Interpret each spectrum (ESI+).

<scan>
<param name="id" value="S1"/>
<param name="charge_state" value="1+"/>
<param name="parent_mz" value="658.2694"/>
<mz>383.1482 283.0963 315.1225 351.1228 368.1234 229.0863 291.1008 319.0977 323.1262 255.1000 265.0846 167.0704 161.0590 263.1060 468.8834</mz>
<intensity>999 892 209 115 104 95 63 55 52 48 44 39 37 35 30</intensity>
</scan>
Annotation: Unknown. Elutes at 236 s.

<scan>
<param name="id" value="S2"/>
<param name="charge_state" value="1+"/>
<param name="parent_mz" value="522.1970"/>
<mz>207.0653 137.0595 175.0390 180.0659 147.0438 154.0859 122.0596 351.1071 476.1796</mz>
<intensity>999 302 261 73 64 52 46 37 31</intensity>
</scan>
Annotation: Main product ions: 207.0653 C11H11O4+, 137.0595 C8H9O2+. Ion formula C25H32NO11+; adduct and structure open. Elutes at 255 s.

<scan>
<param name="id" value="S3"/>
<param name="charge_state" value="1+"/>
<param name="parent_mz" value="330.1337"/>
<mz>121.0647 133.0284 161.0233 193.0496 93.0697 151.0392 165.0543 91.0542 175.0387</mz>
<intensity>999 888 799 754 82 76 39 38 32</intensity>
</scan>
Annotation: Peaks explained: 161.0233 C9H5O3+, 133.0284 C8H5O2+, 121.0647 C8H9O+. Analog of feruloyltyramine (COc1cc(C=CC(=O)NCCc2ccc(O)cc2)ccc1O); mass difference +15.9949, +O. Ion C18H20NO5+, neutral C18H19NO5. Probably an extra oxygen (hydroxylated or oxidized form); the site is not known. The scaffold is a hypothesis. Elutes at 325 s.

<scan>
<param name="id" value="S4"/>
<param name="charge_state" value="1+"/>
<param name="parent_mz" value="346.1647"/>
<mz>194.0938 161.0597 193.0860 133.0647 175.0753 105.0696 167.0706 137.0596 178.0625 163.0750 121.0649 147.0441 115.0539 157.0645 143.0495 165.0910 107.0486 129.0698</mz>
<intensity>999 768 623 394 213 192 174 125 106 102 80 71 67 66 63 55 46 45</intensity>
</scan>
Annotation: Peaks explained: 193.0860 C11H13O3+, 175.0753 C11H11O2+, 167.0706 C9H11O3+, 161.0597 C10H9O2+, 133.0647 C9H9O+, 105.0696 C8H9+. Ion formula C19H24NO5+; adduct and structure open. Elutes at 326 s.

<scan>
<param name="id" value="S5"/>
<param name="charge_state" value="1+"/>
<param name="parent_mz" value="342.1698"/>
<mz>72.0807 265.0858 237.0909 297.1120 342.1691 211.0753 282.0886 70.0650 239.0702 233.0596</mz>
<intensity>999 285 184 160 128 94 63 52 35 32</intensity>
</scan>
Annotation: Fragment formulas: 297.1120 C18H17O4+, 265.0858 C17H13O3+, 237.0909 C16H13O2+, 211.0753 C14H11O2+, 72.0807 C4H10N+, 70.0650 C4H8N+. Ion formula C20H24NO4+; adduct and structure open. Elutes at 235 s.

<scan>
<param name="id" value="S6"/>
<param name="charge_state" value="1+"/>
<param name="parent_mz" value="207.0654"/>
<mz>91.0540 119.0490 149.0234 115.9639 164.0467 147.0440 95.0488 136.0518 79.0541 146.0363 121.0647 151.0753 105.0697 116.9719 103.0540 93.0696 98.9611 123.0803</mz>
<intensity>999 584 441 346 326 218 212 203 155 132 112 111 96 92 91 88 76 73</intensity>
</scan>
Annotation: Ion formula C11H11O4+; adduct and structure open. Elutes at 323 s.

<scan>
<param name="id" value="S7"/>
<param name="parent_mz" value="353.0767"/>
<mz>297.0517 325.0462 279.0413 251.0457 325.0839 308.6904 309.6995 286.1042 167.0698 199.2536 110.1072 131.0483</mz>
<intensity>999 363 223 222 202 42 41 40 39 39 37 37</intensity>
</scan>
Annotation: No confident match or formula. Elutes at 303 s.

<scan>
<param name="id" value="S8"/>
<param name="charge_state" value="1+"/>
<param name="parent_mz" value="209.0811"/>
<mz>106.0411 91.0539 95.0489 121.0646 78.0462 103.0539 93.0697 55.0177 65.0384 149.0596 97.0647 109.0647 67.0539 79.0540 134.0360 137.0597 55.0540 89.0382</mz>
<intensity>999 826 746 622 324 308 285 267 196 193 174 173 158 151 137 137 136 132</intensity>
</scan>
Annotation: Assigned ions: 95.0489 C6H7O+, 91.0539 C7H7+. Ion formula C11H13O4+; adduct and structure open. Elutes at 306 s.

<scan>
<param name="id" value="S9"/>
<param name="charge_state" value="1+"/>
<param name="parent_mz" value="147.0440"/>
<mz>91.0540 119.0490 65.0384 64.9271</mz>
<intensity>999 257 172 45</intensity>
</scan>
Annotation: Peaks explained: 119.0490 C8H7O+, 91.0540 C7H7+, 65.0384 C5H5+. Ion formula C9H7O2+; adduct and structure open. May be an in-source fragment. Elutes at 231 s.

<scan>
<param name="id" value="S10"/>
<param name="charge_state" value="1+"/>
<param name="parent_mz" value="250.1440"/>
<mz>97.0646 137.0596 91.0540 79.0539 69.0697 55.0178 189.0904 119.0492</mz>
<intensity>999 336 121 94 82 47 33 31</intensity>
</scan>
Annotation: Ion formula C14H20NO3+; adduct and structure open. Elutes at 252 s.

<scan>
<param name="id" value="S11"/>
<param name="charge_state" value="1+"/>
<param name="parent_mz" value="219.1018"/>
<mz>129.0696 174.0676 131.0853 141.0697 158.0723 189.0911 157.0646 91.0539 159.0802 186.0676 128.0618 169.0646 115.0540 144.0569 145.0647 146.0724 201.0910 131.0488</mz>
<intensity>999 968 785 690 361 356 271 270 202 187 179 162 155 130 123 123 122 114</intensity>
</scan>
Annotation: Assigned ions: 189.0911 C12H13O2+, 141.0697 C11H9+, 131.0853 C10H11+, 129.0696 C10H9+. Ion formula C13H15O3+; adduct and structure open. Elutes at 266 s.

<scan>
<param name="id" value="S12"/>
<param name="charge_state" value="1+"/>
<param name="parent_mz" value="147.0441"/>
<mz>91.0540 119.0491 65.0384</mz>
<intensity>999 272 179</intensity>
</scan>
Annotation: Fragment formulas: 119.0491 C8H7O+, 91.0540 C7H7+. Ion formula C9H7O2+; adduct and structure open. Elutes at 259 s.

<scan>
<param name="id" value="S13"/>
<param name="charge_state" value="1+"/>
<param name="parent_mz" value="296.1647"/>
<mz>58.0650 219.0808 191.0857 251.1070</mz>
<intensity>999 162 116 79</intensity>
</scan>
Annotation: Fragments: 219.0808 C16H11O+, 191.0857 C15H11+, 58.0650 C3H8N+. C19H22NO2+; most likely C19H22NO2 as [M]+. No structure assigned. Class: Aporphines. Elutes at 294 s.
Candidates for C19H22NO2 [M]+, with the chance of each: COc1ccc2c(c1O)-c1cccc3c1C(C2)[N+](C)(C)CC3: 0.14; COc1cc2c3c(c1O)-c1ccccc1CC3[N+](C)(C)CC2 (in silico): 0.12; Annonamine, COc1c(O)cc2c3c1-c1ccccc1CC3[N+](C)(C)CC2: 0.08; not listed: 0.66

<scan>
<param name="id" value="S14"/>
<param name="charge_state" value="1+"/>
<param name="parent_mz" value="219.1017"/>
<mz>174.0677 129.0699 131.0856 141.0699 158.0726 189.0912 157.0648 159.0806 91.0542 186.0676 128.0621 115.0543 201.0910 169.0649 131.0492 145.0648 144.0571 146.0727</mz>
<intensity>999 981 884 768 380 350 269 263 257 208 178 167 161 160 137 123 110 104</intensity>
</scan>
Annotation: Main product ions: 141.0699 C11H9+, 131.0856 C10H11+, 129.0699 C10H9+. Ion formula C13H15O3+; adduct and structure open. Elutes at 303 s.

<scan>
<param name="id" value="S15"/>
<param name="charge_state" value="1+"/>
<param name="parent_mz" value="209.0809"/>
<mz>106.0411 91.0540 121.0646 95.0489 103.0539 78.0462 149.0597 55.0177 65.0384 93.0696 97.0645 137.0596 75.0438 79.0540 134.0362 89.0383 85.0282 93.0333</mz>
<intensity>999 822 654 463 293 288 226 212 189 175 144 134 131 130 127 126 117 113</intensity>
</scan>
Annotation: Main product ions: 121.0646 C8H9O+, 91.0540 C7H7+. C11H13O4+; most likely C11H12O4 as [M+H]+. No structure assigned. Elutes at 328 s.
Candidates for C11H12O4 [M+H]+, with the chance of each: Sinapaldehyde, COc1cc(C=CC=O)cc(OC)c1O: 0.12; not listed: 0.88

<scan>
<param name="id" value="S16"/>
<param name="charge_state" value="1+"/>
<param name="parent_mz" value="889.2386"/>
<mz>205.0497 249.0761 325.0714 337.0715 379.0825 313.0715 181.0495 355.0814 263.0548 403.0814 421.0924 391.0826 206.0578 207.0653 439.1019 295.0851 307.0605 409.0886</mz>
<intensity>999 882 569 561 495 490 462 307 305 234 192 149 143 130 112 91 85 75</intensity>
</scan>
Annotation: Not annotated. Elutes at 313 s.

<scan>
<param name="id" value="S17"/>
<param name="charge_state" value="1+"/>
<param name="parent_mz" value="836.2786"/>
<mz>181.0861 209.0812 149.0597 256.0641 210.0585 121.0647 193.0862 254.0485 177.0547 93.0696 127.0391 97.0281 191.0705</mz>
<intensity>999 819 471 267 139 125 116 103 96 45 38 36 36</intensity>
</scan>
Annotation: No confident match or formula. Elutes at 253 s.

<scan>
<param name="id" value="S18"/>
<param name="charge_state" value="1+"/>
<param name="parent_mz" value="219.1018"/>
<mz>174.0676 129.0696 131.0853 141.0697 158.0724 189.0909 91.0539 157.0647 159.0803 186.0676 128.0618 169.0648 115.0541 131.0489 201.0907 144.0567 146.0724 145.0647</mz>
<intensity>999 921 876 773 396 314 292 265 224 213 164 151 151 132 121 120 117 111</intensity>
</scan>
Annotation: Fragments: 189.0909 C12H13O2+, 157.0647 C11H9O+, 141.0697 C11H9+, 131.0853 C10H11+, 129.0696 C10H9+, 91.0539 C7H7+. Ion formula C13H15O3+; adduct and structure open. Elutes at 232 s.

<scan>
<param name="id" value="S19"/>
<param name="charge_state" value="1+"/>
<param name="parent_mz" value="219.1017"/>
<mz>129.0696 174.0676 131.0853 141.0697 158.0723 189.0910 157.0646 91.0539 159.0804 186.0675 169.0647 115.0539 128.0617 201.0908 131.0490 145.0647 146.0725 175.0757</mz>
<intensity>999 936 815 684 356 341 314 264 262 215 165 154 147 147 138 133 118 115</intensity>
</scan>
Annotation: Peaks explained: 189.0910 C12H13O2+, 157.0646 C11H9O+, 141.0697 C11H9+, 131.0853 C10H11+, 129.0696 C10H9+, 91.0539 C7H7+. Ion formula C13H15O3+; adduct and structure open. Elutes at 295 s.

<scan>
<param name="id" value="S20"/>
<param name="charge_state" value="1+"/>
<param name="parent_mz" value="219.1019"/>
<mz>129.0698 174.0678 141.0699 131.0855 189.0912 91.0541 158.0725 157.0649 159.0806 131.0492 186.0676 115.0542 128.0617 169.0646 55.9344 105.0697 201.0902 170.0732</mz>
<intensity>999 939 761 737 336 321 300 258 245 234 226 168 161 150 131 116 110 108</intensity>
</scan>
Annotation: Peaks explained: 141.0699 C11H9+, 131.0855 C10H11+, 129.0698 C10H9+. Ion formula C13H15O3+; adduct and structure open. Elutes at 258 s.

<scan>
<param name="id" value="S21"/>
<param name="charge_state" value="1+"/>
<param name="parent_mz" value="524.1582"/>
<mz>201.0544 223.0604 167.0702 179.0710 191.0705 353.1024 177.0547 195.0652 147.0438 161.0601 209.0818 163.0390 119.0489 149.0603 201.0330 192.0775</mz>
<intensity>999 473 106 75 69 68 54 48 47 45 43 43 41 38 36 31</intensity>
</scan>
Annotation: No annotation. Elutes at 267 s.

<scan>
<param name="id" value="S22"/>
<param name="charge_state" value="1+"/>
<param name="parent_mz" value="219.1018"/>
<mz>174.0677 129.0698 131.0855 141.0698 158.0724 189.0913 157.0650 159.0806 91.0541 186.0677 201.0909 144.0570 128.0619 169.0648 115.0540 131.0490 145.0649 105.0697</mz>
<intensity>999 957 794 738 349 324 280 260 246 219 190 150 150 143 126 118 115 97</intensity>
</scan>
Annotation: Main product ions: 141.0698 C11H9+, 131.0855 C10H11+, 129.0698 C10H9+. Ion formula C13H15O3+; adduct and structure open. May be an in-source fragment. Elutes at 284 s.

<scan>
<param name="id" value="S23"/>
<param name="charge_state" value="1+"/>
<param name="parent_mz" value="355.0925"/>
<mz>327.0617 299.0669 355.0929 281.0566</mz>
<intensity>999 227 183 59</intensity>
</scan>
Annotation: Not annotated. Elutes at 302 s.

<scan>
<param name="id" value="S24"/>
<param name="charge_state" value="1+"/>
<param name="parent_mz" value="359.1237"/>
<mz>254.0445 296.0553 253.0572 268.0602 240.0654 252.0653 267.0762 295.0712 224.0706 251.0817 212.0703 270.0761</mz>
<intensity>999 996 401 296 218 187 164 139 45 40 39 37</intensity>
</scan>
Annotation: Fragment formulas: 296.0553 C16H10NO5+, 268.0602 C15H10NO4+, 254.0445 C14H8NO4+. C18H19N2O6+; most likely C18H18N2O6 as [M+H]+. No structure assigned. Elutes at 285 s.

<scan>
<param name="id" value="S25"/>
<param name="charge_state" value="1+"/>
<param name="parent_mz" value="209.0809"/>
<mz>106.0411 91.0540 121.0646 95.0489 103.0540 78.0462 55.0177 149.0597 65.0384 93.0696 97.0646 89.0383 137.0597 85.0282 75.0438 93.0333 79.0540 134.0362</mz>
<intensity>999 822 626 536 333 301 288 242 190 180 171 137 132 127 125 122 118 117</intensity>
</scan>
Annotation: Assigned ions: 149.0597 C9H9O2+, 121.0646 C8H9O+, 103.0540 C8H7+, 95.0489 C6H7O+, 91.0540 C7H7+, 55.0177 C3H3O+. Ion formula C11H13O4+; adduct and structure open. Elutes at 321 s.

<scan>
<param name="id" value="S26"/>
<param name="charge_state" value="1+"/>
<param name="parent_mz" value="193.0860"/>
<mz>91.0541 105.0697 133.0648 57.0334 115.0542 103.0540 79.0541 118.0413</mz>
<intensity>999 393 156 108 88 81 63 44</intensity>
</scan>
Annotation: Main product ions: 105.0697 C8H9+, 91.0541 C7H7+. Ion formula C11H13O3+; adduct and structure open. Elutes at 275 s.

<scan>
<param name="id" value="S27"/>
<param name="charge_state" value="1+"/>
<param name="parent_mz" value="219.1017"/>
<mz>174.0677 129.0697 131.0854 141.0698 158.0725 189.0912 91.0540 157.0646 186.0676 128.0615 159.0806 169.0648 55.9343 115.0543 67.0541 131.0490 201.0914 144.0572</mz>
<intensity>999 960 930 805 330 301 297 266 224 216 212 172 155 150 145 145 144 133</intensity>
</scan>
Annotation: Fragments: 141.0698 C11H9+, 131.0854 C10H11+, 129.0697 C10H9+. Ion formula C13H15O3+; adduct and structure open. Elutes at 318 s.

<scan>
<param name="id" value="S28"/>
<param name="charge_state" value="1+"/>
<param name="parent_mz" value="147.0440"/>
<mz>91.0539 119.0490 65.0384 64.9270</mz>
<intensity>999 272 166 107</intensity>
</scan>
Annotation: Fragments: 119.0490 C8H7O+, 91.0539 C7H7+. Ion formula C9H7O2+; adduct and structure open. Elutes at 237 s.

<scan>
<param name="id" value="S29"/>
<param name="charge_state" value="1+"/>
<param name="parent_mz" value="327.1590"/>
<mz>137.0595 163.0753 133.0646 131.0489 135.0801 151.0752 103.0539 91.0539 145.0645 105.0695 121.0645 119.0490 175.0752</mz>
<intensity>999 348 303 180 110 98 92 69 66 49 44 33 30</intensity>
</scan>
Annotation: Ion formula C20H23O4+; adduct and structure open. Elutes at 294 s.
Candidates, with the chance of each: Secoisolariciresinol, COc1cc(CC(CO)C(CO)Cc2ccc(O)c(OC)c2)ccc1O as [M+H-2H2O]+: 0.30; COc1ccc2c(c1)CC(C1COc3ccc(OC)cc3C1)CO2 as [M+H]+: 0.03; not listed: 0.67

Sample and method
Organism: Piper
Instrument: Orbitrap ID-X
Preparation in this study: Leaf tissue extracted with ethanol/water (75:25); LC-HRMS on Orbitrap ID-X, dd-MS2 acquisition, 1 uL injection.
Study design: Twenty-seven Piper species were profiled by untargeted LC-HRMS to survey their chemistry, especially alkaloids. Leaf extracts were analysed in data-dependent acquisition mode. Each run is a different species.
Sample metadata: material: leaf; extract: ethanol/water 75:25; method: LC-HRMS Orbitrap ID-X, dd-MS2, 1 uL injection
Study: Piper Plants LC-HRMS Screening
